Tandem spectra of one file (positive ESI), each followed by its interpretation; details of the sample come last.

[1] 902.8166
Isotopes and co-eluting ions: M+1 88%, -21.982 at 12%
102.1281 42 C6H16N+
202.0890 74
224.0016 45
598.9595 39
601.5165 109
602.5201 76
603.5341 999 C39H71O4+
604.5352 65
605.5458 126
877.3903 41
Assignment: triacylglycerol; TG 54:3; C57H104O6; [M+NH4]+. RT 20.8 min. CE 23.

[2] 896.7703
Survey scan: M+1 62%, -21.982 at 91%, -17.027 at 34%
202.0890 84
283.1129 46
309.6874 45
508.1503 47
539.1404 44
597.4881 106 C39H65O4+
599.5027 999 C39H67O4+
601.5157 135
642.6469 43
864.1766 43
Assignment: Lipid: TG 54:6 (C57H98O6, [M+NH4]+). RT 20.2 min. CE 23.

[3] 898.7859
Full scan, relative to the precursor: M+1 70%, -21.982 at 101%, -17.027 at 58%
299.1595 51
330.2078 53
339.2899 68 C21H39O3+
444.1364 50
599.5017 729 C39H67O4+
600.5080 213
601.5176 999 C39H69O4+
603.5364 93
648.1575 52
731.0947 60
Assignment: C57H104NO6+; most likely C57H100O6 as [M+NH4]+. No structure assigned. Likely class: Glycerolipids. RT 20.8 min. CE 23.

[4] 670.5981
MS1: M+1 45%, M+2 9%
102.1277 999
377.8130 124
425.3657 121
434.9871 110
453.3928 324 C28H53O4+
475.2741 113
481.4235 357 C30H57O4+
509.4564 595 C32H61O4+
601.8329 134
655.8019 132
Assignment: Composition C40H80NO6+; not identified further. RT 20.3 min. CE 23.

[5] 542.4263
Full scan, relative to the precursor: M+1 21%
85.1011 465 C6H13+
89.0597 722 C4H9O2+
133.0859 999 C6H13O3+
147.1033 312
148.9309 310
177.1118 372 C8H17O4+
243.2313 522 C15H31O2+
371.2260 314
525.4004 633 C27H57O9+
542.4224 358 C27H60NO9+ precursor
Assignment: Composition C27H60NO9+; not identified further. Likely class: Organooxygen compounds. RT 20.4 min. CE 23.

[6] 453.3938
57.0699 49 C4H9+
71.0855 38 C5H11+
81.0700 31 C6H9+
85.1012 27 C6H13+
99.1179 26
154.1873 26
155.1433 68 C10H19O+
183.1742 36 C12H23O+
202.0892 53
453.3936 999 C28H53O4+ precursor
Assignment: Composition C28H53O4+; not identified further. RT 20.4 min. CE 23.

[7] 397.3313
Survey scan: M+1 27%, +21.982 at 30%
57.0699 72 C4H9+
71.0854 23 C5H11+
81.0698 78 C6H9+
95.0855 30 C7H11+
99.0804 24 C6H11O+
109.1011 21 C8H13+
127.1117 100 C8H15O+
137.1325 11 C10H17+
155.1430 91 C10H19O+
397.3310 999 C24H45O4+ precursor
Assignment: Composition C24H45O4+; not identified further. RT 20.5 min. CE 23.

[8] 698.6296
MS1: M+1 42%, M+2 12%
102.1277 999
221.0849 323
239.0948 184
295.1034 323
345.7065 168
369.1222 387
397.3311 291 C24H45O4+
481.4263 202 C30H57O4+
509.4558 523 C32H61O4+
537.4871 285 C34H65O4+
Assignment: Composition C42H84NO6+; not identified further. Likely class: Glycerolipids. RT 20.3 min. CE 23.

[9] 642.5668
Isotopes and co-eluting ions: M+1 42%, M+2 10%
102.1276 992
191.1070 280 C12H15O2+
249.2700 179
325.1812 209
397.3315 348 C24H45O4+
425.3623 663 C26H49O4+
453.3933 999 C28H53O4+
481.4265 747
510.9577 213
Assignment: Composition C38H76NO6+; not identified further. Likely class: Glycerolipids. RT 20.6 min. CE 23.

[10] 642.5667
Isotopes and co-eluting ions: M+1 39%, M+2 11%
80.9195 184
102.1278 762
135.0809 182 C9H11O+
191.1068 390 C12H15O2+
300.7339 231
397.3308 245 C24H45O4+
425.3628 784 C26H49O4+
453.3925 999 C28H53O4+
481.4250 659 C30H57O4+
534.3177 185
Assignment: Composition C38H76NO6+; not identified further. Likely class: Glycerolipids. RT 20.2 min. CE 23.

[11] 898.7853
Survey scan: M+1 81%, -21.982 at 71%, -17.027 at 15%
102.1276 69 C6H16N+
202.0658 110 C15H8N+
331.7202 67
356.6846 70
441.8966 65
477.0586 66
599.5029 879 C39H67O4+
600.5090 180
601.5174 999 C39H69O4+
603.5342 164 C39H71O4+
Assignment: [M+NH4]+ of TG 54:5, C57H100O6 (rule-based lipid annotation). RT 20.4 min. CE 23.

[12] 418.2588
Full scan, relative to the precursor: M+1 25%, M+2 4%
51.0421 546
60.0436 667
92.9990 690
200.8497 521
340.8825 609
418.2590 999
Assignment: Unknown. RT 20.5 min. CE 23.

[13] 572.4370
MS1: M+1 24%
62.0017 268
64.9773 281
89.0598 999 C4H9O2+
133.0859 794 C6H13O3+
229.2162 396 C14H29O2+
353.9838 274
555.4105 714 C28H59O10+
572.4370 441 C28H62NO10+ precursor
Assignment: Composition C28H62NO10+; not identified further. Likely class: Organooxygen compounds. RT 20.8 min. CE 23.

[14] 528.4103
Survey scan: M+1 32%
89.0598 999 C4H9O2+
133.0859 835 C6H13O3+
151.9408 247
266.1752 492 C15H24NO3+
283.2625 244 C18H35O2+
302.1686 237
348.0461 206
458.0612 222
511.3819 744
Assignment: Composition C26H58NO9+; not identified further. RT 20.6 min. CE 23.

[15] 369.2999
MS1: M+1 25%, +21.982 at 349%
57.0699 127 C4H9+
71.0853 12 C5H11+
81.0698 68 C6H9+
99.0803 38 C6H11O+
109.1010 38 C8H13+
127.1116 272 C8H15O+
155.1428 10
202.0656 11
225.1847 11 C14H25O2+
369.2997 999 C22H41O4+ precursor
Assignment: Composition C22H41O4+; not identified further. RT 20.8 min. CE 23.

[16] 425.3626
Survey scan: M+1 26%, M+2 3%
57.0699 52 C4H9+
67.0543 14 C5H7+
71.0856 29 C5H11+
81.0699 72 C6H9+
95.0854 32 C7H11+
109.1010 20 C8H13+
127.1117 61 C8H15O+
155.1431 95 C10H19O+
183.1738 28 C12H23O+
425.3623 999 C26H49O4+ precursor
Assignment: Composition C26H49O4+; not identified further. May be an in-source fragment. RT 20.7 min. CE 23.

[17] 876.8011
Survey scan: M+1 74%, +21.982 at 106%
208.9465 67
369.8214 64
575.5010 155
577.5184 999 C37H69O4+
578.5228 159
603.5351 614 C39H71O4+
Assignment: [M+NH4]+ of TG 52:2, C55H102O6 (rule-based lipid annotation). Sum composition; the individual chains are not resolved. RT 20.5 min. CE 23.

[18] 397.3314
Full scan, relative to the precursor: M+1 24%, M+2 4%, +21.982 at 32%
57.0699 74 C4H9+
71.0854 27 C5H11+
81.0698 97 C6H9+
95.0854 33 C7H11+
99.0803 30 C6H11O+
109.1012 19 C8H13+
127.1116 121 C8H15O+
137.1324 18 C10H17+
155.1429 117 C10H19O+
397.3309 999 C24H45O4+ precursor
Assignment: Composition C24H45O4+; not identified further. Likely class: Fatty Acyls. May be an in-source fragment. RT 20.6 min. CE 23.

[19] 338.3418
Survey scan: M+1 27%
81.0700 12 C6H9+
83.0854 26 C6H11+
97.1014 24 C7H13+
111.1168 27 C8H15+
123.1168 14 C9H15+
149.1327 14 C11H17+
163.1482 14 C12H19+
303.3049 79 C22H39+
321.3154 125 C22H41O+
338.3419 999 C22H44NO+ precursor
Assignment: Composition C22H44NO+; not identified further. RT 20.5 min. CE 23.

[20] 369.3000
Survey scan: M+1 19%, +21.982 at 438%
57.0699 108 C4H9+
67.0541 11 C5H7+
81.0698 57 C6H9+
99.0803 28 C6H11O+
109.1011 27 C8H13+
127.1117 218 C8H15O+
145.1224 13 C8H17O2+
155.1429 18 C10H19O+
327.0771 10
369.2997 999 C22H41O4+ precursor
Assignment: Composition C22H41O4+; not identified further. Likely class: Fatty Acyls. May be an in-source fragment. RT 20.6 min. CE 23.

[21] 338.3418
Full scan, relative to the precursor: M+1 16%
57.0698 15 C4H9+
81.0699 13 C6H9+
97.1010 16 C7H13+
111.1169 17 C8H15+
135.1167 14 C10H15+
149.1323 17 C11H17+
256.2648 20
303.3055 62 C22H39+
321.3152 120 C22H41O+
338.3418 999 C22H44NO+ precursor
Assignment: Composition C22H44NO+; not identified further. RT 20.4 min. CE 23.

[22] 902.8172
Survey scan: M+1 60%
202.0889 65
313.2179 37
392.3832 31
601.5181 57 C39H69O4+
602.5219 84
603.5336 999 C39H71O4+
604.5377 68
605.5464 66
625.1335 32
822.0853 34
Assignment: triacylglycerol; TG 54:3; C57H104O6; [M+NH4]+. RT 20.4 min. CE 23.

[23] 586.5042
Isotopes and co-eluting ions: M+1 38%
89.0598 329
133.0860 308
177.1125 152
362.3600 110
369.3004 262 C22H41O4+
382.4529 100
397.3307 999 C24H45O4+
415.2533 197
425.3623 893 C26H49O4+
569.4290 197
Assignment: Tentative composition C34H68NO6+. RT 20.4 min. CE 23.

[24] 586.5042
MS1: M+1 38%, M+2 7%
89.0597 499
97.1132 104
133.0860 336
177.1121 192
193.9182 113
210.9977 109
369.3004 300 C22H41O4+
397.3311 932 C24H45O4+
425.3618 999 C26H49O4+
569.4233 222
Assignment: Tentative composition C34H68NO6+. RT 20.8 min. CE 23.

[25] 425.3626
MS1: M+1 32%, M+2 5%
57.0699 34 C4H9+
71.0855 27 C5H11+
81.0699 82 C6H9+
85.1011 19 C6H13+
95.0856 31 C7H11+
109.1011 15 C8H13+
127.1117 32 C8H15O+
155.1429 103 C10H19O+
183.1744 34 C12H23O+
425.3625 999 C26H49O4+ precursor
Assignment: Composition C26H49O4+; not identified further. May be an in-source fragment. RT 20.5 min. CE 23.

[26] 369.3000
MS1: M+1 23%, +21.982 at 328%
57.0699 127 C4H9+
67.0541 9
71.0856 9 C5H11+
81.0698 71 C6H9+
99.0803 30 C6H11O+
109.1011 32 C8H13+
127.1117 231 C8H15O+
145.1221 11 C8H17O2+
225.1850 12 C14H25O2+
369.2997 999 C22H41O4+ precursor
Assignment: Composition C22H41O4+; not identified further. Likely class: Fatty Acyls. May be an in-source fragment. RT 20.4 min. CE 23.

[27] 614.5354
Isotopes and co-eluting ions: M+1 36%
102.1277 168
133.0862 229
163.8233 121
290.9123 134
359.0656 245
397.3321 393 C24H45O4+
415.2553 170
425.3623 999 C26H49O4+
453.3939 770 C28H53O4+
558.2536 140
Assignment: Composition C36H72NO6+; not identified further. Likely class: Glycerolipids. RT 20.4 min. CE 23.

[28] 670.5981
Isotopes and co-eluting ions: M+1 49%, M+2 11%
88.9105 197
102.1277 999
161.7964 180
219.8068 187
369.2974 232
397.3308 251 C24H45O4+
425.3634 271 C26H49O4+
453.3943 304 C28H53O4+
481.4249 752 C30H57O4+
509.4577 611
Assignment: Composition C40H80NO6+; not identified further. RT 20.7 min. CE 23.

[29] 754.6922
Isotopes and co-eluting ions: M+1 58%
102.1277 999
147.9442 140
164.8010 153
377.9326 141
419.3738 157 C24H51O5+
Assignment: Composition C46H92NO6+; not identified further. RT 20.8 min. CE 23.

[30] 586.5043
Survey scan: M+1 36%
89.0597 353
133.0860 327
202.0658 165
202.0891 236
357.6960 109
369.2992 161 C22H41O4+
397.3311 874 C24H45O4+
425.3624 999 C26H49O4+
543.7037 108
569.4257 226
Assignment: Tentative composition C34H68NO6+. RT 20.6 min. CE 23.

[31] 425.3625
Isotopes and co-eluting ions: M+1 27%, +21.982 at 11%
57.0699 46 C4H9+
71.0855 21 C5H11+
81.0699 73 C6H9+
85.1012 19 C6H13+
95.0854 51 C7H11+
99.0805 22 C6H11O+
127.1114 45 C8H15O+
155.1428 85 C10H19O+
183.1741 29 C12H23O+
425.3625 999 C26H49O4+ precursor
Assignment: Composition C26H49O4+; not identified further. May be an in-source fragment. RT 20.4 min. CE 23.

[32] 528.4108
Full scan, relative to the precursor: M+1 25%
85.1014 327 C6H13+
89.0597 891 C4H9O2+
133.0861 799 C6H13O3+
177.1120 391 C8H17O4+
180.7834 334
202.0891 511
229.2167 401 C14H29O2+
266.1757 665 C15H24NO3+
371.2279 442 C16H35O9+
511.3832 999 C26H55O9+
Assignment: Composition C26H58NO9+; not identified further. RT 20.4 min. CE 23.

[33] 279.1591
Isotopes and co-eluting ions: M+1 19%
83.9695 134
85.9489 98
110.1254 115
141.8885 116
149.0235 999 C8H5O3+
167.0342 266 C8H7O4+
202.0657 184
247.2945 114
259.9652 117
Assignment: C16H23O4+; most likely C16H22O4 as [M+H]+. No structure assigned. Likely class: Benzene and substituted derivatives. RT 20.8 min. CE 23.
Possible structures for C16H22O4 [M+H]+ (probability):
- Octyl hydrogen phthalate, CCCCCCCCOC(=O)c1ccccc1C(=O)O 0.27
- Diisobutyl phthalate, CC(C)COC(=O)c1ccccc1C(=O)OCC(C)C 0.05
- Dibutyl phthalate, CCCCOC(=O)c1ccccc1C(=O)OCCCC 0.03
- not listed 0.65

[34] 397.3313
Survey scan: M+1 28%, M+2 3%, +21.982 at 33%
57.0699 74 C4H9+
71.0855 21 C5H11+
81.0699 88 C6H9+
85.1012 14 C6H13+
95.0855 24 C7H11+
99.0804 27 C6H11O+
109.1012 15 C8H13+
127.1117 115 C8H15O+
155.1431 94 C10H19O+
397.3312 999 C24H45O4+ precursor
Assignment: Composition C24H45O4+; not identified further. Likely class: Fatty Acyls. May be an in-source fragment. RT 20.3 min. CE 23.

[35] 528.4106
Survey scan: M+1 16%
85.1013 279 C6H13+
89.0598 916 C4H9O2+
133.0859 689 C6H13O3+
177.1127 480 C8H17O4+
198.8044 248
217.7881 226
229.2168 366 C14H29O2+
266.1747 412 C15H24NO3+
511.3842 999 C26H55O9+
528.4115 303 C26H58NO9+ precursor
Assignment: Composition C26H58NO9+; not identified further. Likely class: Organooxygen compounds. RT 20.8 min. CE 23.

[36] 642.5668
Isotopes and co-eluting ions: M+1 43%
96.9528 200
102.1277 479
103.1363 191
135.0803 221 C9H11O+
191.1065 301 C12H15O2+
397.3288 232
408.2776 194
425.3618 658 C26H49O4+
453.3938 999 C28H53O4+
481.4250 736 C30H57O4+
Assignment: Composition C38H76NO6+; not identified further. Likely class: Glycerolipids. RT 20.8 min. CE 23.

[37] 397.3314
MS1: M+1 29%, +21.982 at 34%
57.0699 77 C4H9+
71.0855 25 C5H11+
81.0699 84 C6H9+
85.1012 13 C6H13+
95.0854 17 C7H11+
99.0805 20 C6H11O+
127.1116 109 C8H15O+
137.1325 15 C10H17+
155.1430 97 C10H19O+
397.3310 999 C24H45O4+ precursor
Assignment: Composition C24H45O4+; not identified further. Likely class: Fatty Acyls. May be an in-source fragment. RT 20.8 min. CE 23.

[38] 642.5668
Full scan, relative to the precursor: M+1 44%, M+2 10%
102.1275 862
135.0803 217 C9H11O+
191.1059 332 C12H15O2+
303.8197 165
397.3303 274 C24H45O4+
425.3627 558 C26H49O4+
453.3938 999 C28H53O4+
481.4247 447 C30H57O4+
558.9962 148
642.5760 187
Assignment: Composition C38H76NO6+; not identified further. RT 20.4 min. CE 23.

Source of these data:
Sample origin: Homo sapiens
Acquired on: Thermo Orbitrap Exploris 240
Treatment: mock infection
Material: cultured fibroblast cells
Strain: HFF-hTERT fibroblasts
Time: 24 hours post infection
Sample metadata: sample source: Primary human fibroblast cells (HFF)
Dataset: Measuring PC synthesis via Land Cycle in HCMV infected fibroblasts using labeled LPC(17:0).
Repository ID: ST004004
